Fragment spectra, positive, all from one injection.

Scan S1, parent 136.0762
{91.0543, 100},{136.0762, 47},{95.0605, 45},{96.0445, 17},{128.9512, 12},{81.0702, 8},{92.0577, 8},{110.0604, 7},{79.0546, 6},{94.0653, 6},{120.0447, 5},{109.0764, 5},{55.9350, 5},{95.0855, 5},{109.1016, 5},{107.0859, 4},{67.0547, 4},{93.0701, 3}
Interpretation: The ion is C8H10NO+. May be an in-source fragment. Confidence 1.00. Observed at 113 s.
Peaks: 79.0546: C6H7+ loss of C2H3NO; 81.0702: C6H9+ loss of C2HNO; 91.0543: C7H7+ loss of CH3NO; 94.0653: C6H8N+ loss of C2H2O; 96.0445: C5H6NO+ loss of C3H4; 110.0604: C6H8NO+ loss of C2H2; 120.0447: C7H6NO+ loss of CH4; 136.0762: precursor

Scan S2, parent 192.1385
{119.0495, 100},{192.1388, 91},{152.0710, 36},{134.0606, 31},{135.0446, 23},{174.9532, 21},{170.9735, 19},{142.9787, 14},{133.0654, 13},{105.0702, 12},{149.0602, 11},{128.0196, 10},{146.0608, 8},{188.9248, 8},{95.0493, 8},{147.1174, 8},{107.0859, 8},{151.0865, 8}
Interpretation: C12H18NO+; most likely C12H17NO as [M+H]+. No structure assigned. Confidence 0.97. Observed at 98 s.
Peaks: 95.0493: C6H7O+ loss of C6H11N; 105.0702: C8H9+ loss of C4H9NO; 107.0859: C8H11+ loss of C4H7NO; 119.0495: C8H7O+ loss of C4H11N; 133.0654: C9H9O+ loss of C3H9N; 134.0606: C8H8NO+ loss of C4H10; 147.1174: C11H15+ loss of CH3NO; 192.1388: precursor
Chance of each structure for C12H17NO [M+H]+: DEET, CCN(CC)C(=O)c1cccc(C)c1 36%; N,N,2-trimethyl-3,4-dihydro-2H-chromen-3-amine, CC1Oc2ccccc2CC1N(C)C 4%; not listed 60%

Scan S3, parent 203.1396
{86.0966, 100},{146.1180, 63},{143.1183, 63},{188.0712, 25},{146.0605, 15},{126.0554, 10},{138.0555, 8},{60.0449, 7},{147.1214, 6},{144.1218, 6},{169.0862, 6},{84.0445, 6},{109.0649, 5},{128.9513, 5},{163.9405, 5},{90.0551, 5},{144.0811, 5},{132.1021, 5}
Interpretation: C9H19N2O3+; most likely C9H18N2O3 as [M+H]+. No structure assigned. Confidence 0.94. Observed at 116 s.
Peaks: 60.0449: C2H6NO+ loss of C7H13NO2; 84.0445: C4H6NO+ loss of C5H13NO2; 86.0966: C5H12N+ loss of C4H7NO3; 90.0551: C3H8NO2+ loss of C6H11NO; 109.0649: C7H9O+ loss of C2H10N2O2; 126.0554: C6H8NO2+ loss of C3H11NO; 132.1021: C6H14NO2+ loss of C3H5NO; 143.1183: C7H15N2O+ loss of C2H4O2; 146.1180: C7H16NO2+ loss of C2H3NO
Chance of each structure for C9H18N2O3 [M+H]+: methyl (2S)-2-[(2-aminoacetyl)amino]-4-methylpentanoate, COC(=O)C(CC(C)C)NC(=O)CN 13%; methyl (2S,3S)-2-[(2-aminoacetyl)amino]-3-methylpentanoate, CCC(C)C(NC(=O)CN)C(=O)OC 6%; not listed 81%

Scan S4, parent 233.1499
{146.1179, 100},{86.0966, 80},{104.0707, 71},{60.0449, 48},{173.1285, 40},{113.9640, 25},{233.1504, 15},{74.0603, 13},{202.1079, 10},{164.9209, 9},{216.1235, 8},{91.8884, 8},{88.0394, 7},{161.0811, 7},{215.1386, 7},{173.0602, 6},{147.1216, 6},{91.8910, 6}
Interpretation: C10H21N2O4+; most likely C10H20N2O4 as [M+H]+. No structure assigned. Likely class: Carboxylic acids and derivatives. Confidence 0.96. Observed at 107 s.
Peaks: 60.0449: C2H6NO+ loss of C8H15NO3; 74.0603: C3H8NO+ loss of C7H13NO3; 86.0966: C5H12N+ loss of C5H9NO4; 88.0394: C3H6NO2+ loss of C7H15NO2; 104.0707: C4H10NO2+ loss of C6H11NO2; 146.1179: C7H16NO2+ loss of C3H5NO2; 161.0811: C7H13O4+ loss of C3H8N2; 173.1285: C8H17N2O2+ loss of C2H4O2; 202.1079: C9H16NO4+ loss of CH5N; 215.1386: C10H19N2O3+ loss of H2O; 216.1235: C10H18NO4+ loss of NH3; 233.1504: precursor
Chance of each structure for C10H20N2O4 [M+H]+: COC(=O)C(CC(C)C)NC(=O)C(N)CO (in silico) 10%; CCC(C)C(NC(=O)C(N)CO)C(=O)OC (in silico) 4%; not listed 86%

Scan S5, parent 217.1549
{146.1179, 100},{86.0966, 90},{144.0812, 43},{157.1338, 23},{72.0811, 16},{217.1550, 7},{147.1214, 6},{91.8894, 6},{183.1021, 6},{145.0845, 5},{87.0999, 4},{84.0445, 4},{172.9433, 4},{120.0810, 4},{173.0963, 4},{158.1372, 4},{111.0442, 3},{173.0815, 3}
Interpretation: C10H21N2O3+; most likely C10H20N2O3 as [M+H]+. No structure assigned. Likely class: Carboxylic acids and derivatives. Confidence 0.95. Observed at 115 s.
Peaks: 72.0811: C4H10N+ loss of C6H11NO3; 84.0445: C4H6NO+ loss of C6H15NO2; 86.0966: C5H12N+ loss of C5H9NO3; 146.1179: C7H16NO2+ loss of C3H5NO; 157.1338: C8H17N2O+ loss of C2H4O2; 217.1550: precursor

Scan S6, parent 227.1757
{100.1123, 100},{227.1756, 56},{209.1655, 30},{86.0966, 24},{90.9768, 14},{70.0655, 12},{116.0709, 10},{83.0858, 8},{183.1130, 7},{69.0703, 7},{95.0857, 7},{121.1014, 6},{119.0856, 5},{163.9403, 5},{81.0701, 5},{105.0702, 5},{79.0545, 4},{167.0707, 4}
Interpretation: The ion is C12H23N2O2+. Confidence 0.97. Observed at 96 s.
Peaks: 69.0703: C5H9+ loss of C7H14N2O2; 70.0655: C4H8N+ loss of C8H15NO2; 79.0545: C6H7+ loss of C6H16N2O2; 81.0701: C6H9+ loss of C6H14N2O2; 83.0858: C6H11+ loss of C6H12N2O2; 86.0966: C5H12N+ loss of C7H11NO2; 95.0857: C7H11+ loss of C5H12N2O2; 100.1123: C6H14N+ loss of C6H9NO2; 105.0702: C8H9+ loss of C4H14N2O2; 116.0709: C5H10NO2+ loss of C7H13N; 119.0856: C9H11+ loss of C3H12N2O2; 121.1014: C9H13+ loss of C3H10N2O2; 183.1130: C9H15N2O2+ loss of C3H8; 209.1655: C12H21N2O+ loss of H2O; 227.1756: precursor

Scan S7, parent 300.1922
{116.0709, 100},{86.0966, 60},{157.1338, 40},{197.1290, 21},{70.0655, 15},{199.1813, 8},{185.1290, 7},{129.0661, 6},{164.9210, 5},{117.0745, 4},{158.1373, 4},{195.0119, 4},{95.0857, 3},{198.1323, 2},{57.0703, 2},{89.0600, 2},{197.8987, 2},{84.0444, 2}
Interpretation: C14H26N3O4+; most likely C14H25N3O4 as [M+H]+. No structure assigned. Confidence 0.97. Observed at 100 s.
Peaks: 70.0655: C4H8N+; 86.0966: C5H12N+; 116.0709: C5H10NO2+ loss of C9H16N2O2; 129.0661: C5H9N2O2+ loss of C9H17NO2; 157.1338: C8H17N2O+ loss of C6H9NO3; 185.1290: C9H17N2O2+ loss of C5H9NO2; 197.1290: C10H17N2O2+ loss of C4H9NO2; 199.1813: C11H23N2O+ loss of C3H3NO3
Chance of each structure for C14H25N3O4 [M+H]+: Ala-Ile-Pro, CCC(C)C(NC(=O)C(C)N)C(=O)N1CCCC1C(=O)O 11%; Ala-Leu-Pro, CC(C)CC(NC(=O)C(C)N)C(=O)N1CCCC1C(=O)O 9%; not listed 80%

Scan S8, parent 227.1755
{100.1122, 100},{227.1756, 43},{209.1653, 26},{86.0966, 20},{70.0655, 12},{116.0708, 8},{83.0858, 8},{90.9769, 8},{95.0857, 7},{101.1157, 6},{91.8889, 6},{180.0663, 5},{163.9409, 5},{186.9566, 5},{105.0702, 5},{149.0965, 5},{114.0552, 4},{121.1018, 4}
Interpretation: The ion is C12H23N2O2+. Confidence 0.96. Observed at 117 s.
Peaks: 70.0655: C4H8N+ loss of C8H15NO2; 83.0858: C6H11+ loss of C6H12N2O2; 86.0966: C5H12N+ loss of C7H11NO2; 95.0857: C7H11+ loss of C5H12N2O2; 100.1122: C6H14N+ loss of C6H9NO2; 105.0702: C8H9+ loss of C4H14N2O2; 114.0552: C5H8NO2+ loss of C7H15N; 116.0708: C5H10NO2+ loss of C7H13N; 121.1018: C9H13+ loss of C3H10N2O2; 149.0965: C10H13O+ loss of C2H10N2O; 209.1653: C12H21N2O+ loss of H2O; 227.1756: precursor

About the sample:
Organism: Homo sapiens
Instrument: Q Exactive
Preparation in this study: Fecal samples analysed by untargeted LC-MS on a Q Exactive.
Material: feces
Clinical group: inflammatory bowel disease
Dataset: IBD Stool Samples Metabolomics
Keywords: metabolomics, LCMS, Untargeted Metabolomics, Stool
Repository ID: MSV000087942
